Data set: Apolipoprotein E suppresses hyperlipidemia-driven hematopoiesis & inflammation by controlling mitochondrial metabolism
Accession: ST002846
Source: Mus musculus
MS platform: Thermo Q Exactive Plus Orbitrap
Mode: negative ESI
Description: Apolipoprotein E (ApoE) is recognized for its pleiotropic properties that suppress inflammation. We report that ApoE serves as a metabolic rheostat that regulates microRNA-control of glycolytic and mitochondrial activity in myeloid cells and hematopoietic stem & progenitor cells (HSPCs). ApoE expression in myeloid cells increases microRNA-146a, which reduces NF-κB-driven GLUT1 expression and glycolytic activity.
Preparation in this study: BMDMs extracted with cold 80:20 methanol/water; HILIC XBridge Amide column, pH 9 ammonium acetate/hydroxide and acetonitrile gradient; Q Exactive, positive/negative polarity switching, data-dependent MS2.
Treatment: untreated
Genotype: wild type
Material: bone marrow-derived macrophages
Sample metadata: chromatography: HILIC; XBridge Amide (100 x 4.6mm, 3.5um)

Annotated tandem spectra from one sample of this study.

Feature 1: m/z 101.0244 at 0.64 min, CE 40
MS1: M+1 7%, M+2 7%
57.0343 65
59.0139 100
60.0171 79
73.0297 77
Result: Ion formula C4H5O3-; adduct and structure open.
Annotated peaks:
  m/z 73.0297 C3H5O2-
  m/z 59.0139 C2H3O2-
  m/z 57.0343 C3H5O-

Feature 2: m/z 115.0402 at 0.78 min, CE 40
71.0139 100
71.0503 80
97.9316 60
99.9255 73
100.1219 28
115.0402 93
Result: Ion formula C5H7O3-; adduct and structure open.
Annotated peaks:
  m/z 115.0402 C5H7O3- precursor
  m/z 71.0503 C4H7O-
  m/z 71.0139 C3H3O2-

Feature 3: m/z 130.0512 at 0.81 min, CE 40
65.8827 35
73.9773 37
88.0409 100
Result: Ion formula C5H8NO3-; adduct and structure open. Class: Carboxylic acids and derivatives.
Annotated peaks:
  m/z 88.0409 C3H6NO2-

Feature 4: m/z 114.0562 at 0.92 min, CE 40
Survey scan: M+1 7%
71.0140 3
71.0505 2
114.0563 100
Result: C5H8NO2-; most likely C5H9NO2 as [M-H]-. No structure assigned.
Annotated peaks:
  m/z 114.0563 C5H8NO2- precursor
  m/z 71.0505 C4H7O-
  m/z 71.0140 C3H3O2-

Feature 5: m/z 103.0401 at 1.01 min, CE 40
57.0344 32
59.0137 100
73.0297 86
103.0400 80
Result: Ion formula C4H7O3-; adduct and structure open. Class: Organooxygen compounds.
Annotated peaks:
  m/z 103.0400 C4H7O3- precursor
  m/z 73.0297 C3H5O2-
  m/z 59.0137 C2H3O2-
  m/z 57.0344 C3H5O-

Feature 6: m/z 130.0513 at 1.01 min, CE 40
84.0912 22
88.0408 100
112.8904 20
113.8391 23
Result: Ion formula C5H8NO3-; adduct and structure open.
Annotated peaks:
  m/z 88.0408 C3H6NO2-

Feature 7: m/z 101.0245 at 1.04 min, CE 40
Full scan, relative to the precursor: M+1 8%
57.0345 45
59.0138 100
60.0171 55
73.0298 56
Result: Ion formula C4H5O3-; adduct and structure open.
Annotated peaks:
  m/z 73.0298 C3H5O2-
  m/z 59.0138 C2H3O2-
  m/z 57.0345 C3H5O-

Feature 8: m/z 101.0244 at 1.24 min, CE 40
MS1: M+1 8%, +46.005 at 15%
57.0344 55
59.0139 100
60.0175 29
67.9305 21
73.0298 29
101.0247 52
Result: Ion formula C4H5O3-; adduct and structure open.
Annotated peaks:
  m/z 101.0247 C4H5O3- precursor
  m/z 73.0298 C3H5O2-
  m/z 59.0139 C2H3O2-
  m/z 57.0344 C3H5O-

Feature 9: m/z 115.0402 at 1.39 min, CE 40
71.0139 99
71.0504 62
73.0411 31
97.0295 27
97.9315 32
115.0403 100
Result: Ion formula C5H7O3-; adduct and structure open.
Annotated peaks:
  m/z 115.0403 C5H7O3- precursor
  m/z 97.0295 C5H5O2-
  m/z 71.0504 C4H7O-
  m/z 71.0139 C3H3O2-

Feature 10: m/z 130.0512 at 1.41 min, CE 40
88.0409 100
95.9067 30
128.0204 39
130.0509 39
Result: Ion formula C5H8NO3-; adduct and structure open. Class: Carboxylic acids and derivatives.
Annotated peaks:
  m/z 130.0509 C5H8NO3- precursor
  m/z 88.0409 C3H6NO2-

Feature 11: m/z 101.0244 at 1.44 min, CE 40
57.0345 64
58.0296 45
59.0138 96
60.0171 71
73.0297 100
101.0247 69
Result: Ion formula C4H5O3-; adduct and structure open.
Annotated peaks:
  m/z 101.0247 C4H5O3- precursor
  m/z 73.0297 C3H5O2-
  m/z 59.0138 C2H3O2-
  m/z 57.0345 C3H5O-

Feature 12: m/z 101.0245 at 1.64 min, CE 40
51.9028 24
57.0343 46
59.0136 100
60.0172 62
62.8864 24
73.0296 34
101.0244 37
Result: Ion formula C4H5O3-; adduct and structure open.
Annotated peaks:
  m/z 101.0244 C4H5O3- precursor
  m/z 73.0296 C3H5O2-
  m/z 59.0136 C2H3O2-
  m/z 57.0343 C3H5O-

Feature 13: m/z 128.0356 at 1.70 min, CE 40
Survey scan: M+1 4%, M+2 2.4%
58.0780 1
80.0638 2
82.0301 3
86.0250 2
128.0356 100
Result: Ion formula C5H6NO3-; adduct and structure open.
Annotated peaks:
  m/z 128.0356 C5H6NO3- precursor
  m/z 86.0250 C3H4NO2-
  m/z 82.0301 C4H4NO-

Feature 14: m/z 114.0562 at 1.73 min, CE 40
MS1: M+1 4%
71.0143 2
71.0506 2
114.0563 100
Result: C5H8NO2-; most likely C5H9NO2 as [M-H]-. No structure assigned.
Annotated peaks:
  m/z 114.0563 C5H8NO2- precursor
  m/z 71.0506 C4H7O-
  m/z 71.0143 C3H3O2-

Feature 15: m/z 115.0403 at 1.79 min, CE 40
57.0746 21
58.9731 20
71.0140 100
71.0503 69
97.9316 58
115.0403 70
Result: Ion formula C5H7O3-; adduct and structure open.
Annotated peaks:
  m/z 115.0403 C5H7O3- precursor
  m/z 71.0503 C4H7O-
  m/z 71.0140 C3H3O2-

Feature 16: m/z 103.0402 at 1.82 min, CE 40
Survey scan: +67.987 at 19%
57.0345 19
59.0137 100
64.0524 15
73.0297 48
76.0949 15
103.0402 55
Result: Ion formula C4H7O3-; adduct and structure open. Class: Organooxygen compounds.
Annotated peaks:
  m/z 103.0402 C4H7O3- precursor
  m/z 73.0297 C3H5O2-
  m/z 59.0137 C2H3O2-
  m/z 57.0345 C3H5O-

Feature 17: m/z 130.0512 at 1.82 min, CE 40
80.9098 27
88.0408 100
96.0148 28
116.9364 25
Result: Ion formula C5H8NO3-; adduct and structure open. Class: Carboxylic acids and derivatives.
Annotated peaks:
  m/z 88.0408 C3H6NO2-

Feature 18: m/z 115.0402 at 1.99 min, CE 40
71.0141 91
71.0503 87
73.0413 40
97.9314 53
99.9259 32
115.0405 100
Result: Ion formula C5H7O3-; adduct and structure open.
Annotated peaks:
  m/z 115.0405 C5H7O3- precursor
  m/z 71.0503 C4H7O-
  m/z 71.0141 C3H3O2-

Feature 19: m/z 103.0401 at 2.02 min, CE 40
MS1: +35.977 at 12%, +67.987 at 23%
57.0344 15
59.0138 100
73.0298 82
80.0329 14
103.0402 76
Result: Ion formula C4H7O3-; adduct and structure open. Class: Organooxygen compounds.
Annotated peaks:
  m/z 103.0402 C4H7O3- precursor
  m/z 73.0298 C3H5O2-
  m/z 59.0138 C2H3O2-
  m/z 57.0344 C3H5O-

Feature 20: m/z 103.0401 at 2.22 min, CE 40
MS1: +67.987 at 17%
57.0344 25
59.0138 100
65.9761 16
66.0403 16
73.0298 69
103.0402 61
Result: Ion formula C4H7O3-; adduct and structure open. Class: Organooxygen compounds.
Annotated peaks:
  m/z 103.0402 C4H7O3- precursor
  m/z 73.0298 C3H5O2-
  m/z 59.0138 C2H3O2-
  m/z 57.0344 C3H5O-

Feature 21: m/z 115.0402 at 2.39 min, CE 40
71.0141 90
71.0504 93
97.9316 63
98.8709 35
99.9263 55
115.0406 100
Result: Ion formula C5H7O3-; adduct and structure open.
Annotated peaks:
  m/z 115.0406 C5H7O3- precursor
  m/z 71.0504 C4H7O-
  m/z 71.0141 C3H3O2-

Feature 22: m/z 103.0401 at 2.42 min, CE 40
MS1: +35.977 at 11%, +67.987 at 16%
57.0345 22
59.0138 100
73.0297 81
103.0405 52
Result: Ion formula C4H7O3-; adduct and structure open. Class: Organooxygen compounds.
Annotated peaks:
  m/z 103.0405 C4H7O3- precursor
  m/z 73.0297 C3H5O2-
  m/z 59.0138 C2H3O2-
  m/z 57.0345 C3H5O-

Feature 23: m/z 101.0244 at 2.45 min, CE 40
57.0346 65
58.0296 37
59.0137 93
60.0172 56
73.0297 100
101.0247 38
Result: Ion formula C4H5O3-; adduct and structure open.
Annotated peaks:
  m/z 101.0247 C4H5O3- precursor
  m/z 73.0297 C3H5O2-
  m/z 59.0137 C2H3O2-
  m/z 57.0346 C3H5O-

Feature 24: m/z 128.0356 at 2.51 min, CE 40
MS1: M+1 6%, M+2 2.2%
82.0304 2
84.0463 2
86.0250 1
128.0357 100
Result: Ion formula C5H6NO3-; adduct and structure open. Class: Carboxylic acids and derivatives.
Annotated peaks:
  m/z 128.0357 C5H6NO3- precursor
  m/z 86.0250 C3H4NO2-
  m/z 84.0463 C4H6NO-
  m/z 82.0304 C4H4NO-

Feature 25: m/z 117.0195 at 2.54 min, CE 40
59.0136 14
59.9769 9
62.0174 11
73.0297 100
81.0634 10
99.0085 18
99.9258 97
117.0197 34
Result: Ion formula C4H5O4-; adduct and structure open.
Annotated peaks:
  m/z 117.0197 C4H5O4- precursor
  m/z 99.0085 C4H3O3-
  m/z 73.0297 C3H5O2-
  m/z 59.0136 C2H3O2-

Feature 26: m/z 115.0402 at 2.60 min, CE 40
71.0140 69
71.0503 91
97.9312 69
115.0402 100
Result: Ion formula C5H7O3-; adduct and structure open.
Annotated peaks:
  m/z 115.0402 C5H7O3- precursor
  m/z 71.0503 C4H7O-
  m/z 71.0140 C3H3O2-

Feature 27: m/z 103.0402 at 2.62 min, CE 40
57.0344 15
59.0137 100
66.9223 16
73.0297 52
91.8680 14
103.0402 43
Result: Ion formula C4H7O3-; adduct and structure open. Class: Organooxygen compounds.
Annotated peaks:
  m/z 103.0402 C4H7O3- precursor
  m/z 73.0297 C3H5O2-
  m/z 59.0137 C2H3O2-
  m/z 57.0344 C3H5O-

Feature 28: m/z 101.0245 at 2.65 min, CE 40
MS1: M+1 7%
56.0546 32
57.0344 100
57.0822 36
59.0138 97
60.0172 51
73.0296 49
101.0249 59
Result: Ion formula C4H5O3-; adduct and structure open.
Annotated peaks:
  m/z 101.0249 C4H5O3- precursor
  m/z 73.0296 C3H5O2-
  m/z 59.0138 C2H3O2-
  m/z 57.0344 C3H5O-

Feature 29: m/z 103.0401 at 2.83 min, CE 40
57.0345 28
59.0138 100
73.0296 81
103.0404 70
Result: Ion formula C4H7O3-; adduct and structure open. Class: Organooxygen compounds.
Annotated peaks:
  m/z 103.0404 C4H7O3- precursor
  m/z 73.0296 C3H5O2-
  m/z 59.0138 C2H3O2-
  m/z 57.0345 C3H5O-

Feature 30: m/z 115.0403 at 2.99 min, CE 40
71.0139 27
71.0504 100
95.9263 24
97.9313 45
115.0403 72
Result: Ion formula C5H7O3-; adduct and structure open.
Annotated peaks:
  m/z 115.0403 C5H7O3- precursor
  m/z 71.0504 C4H7O-
  m/z 71.0139 C3H3O2-
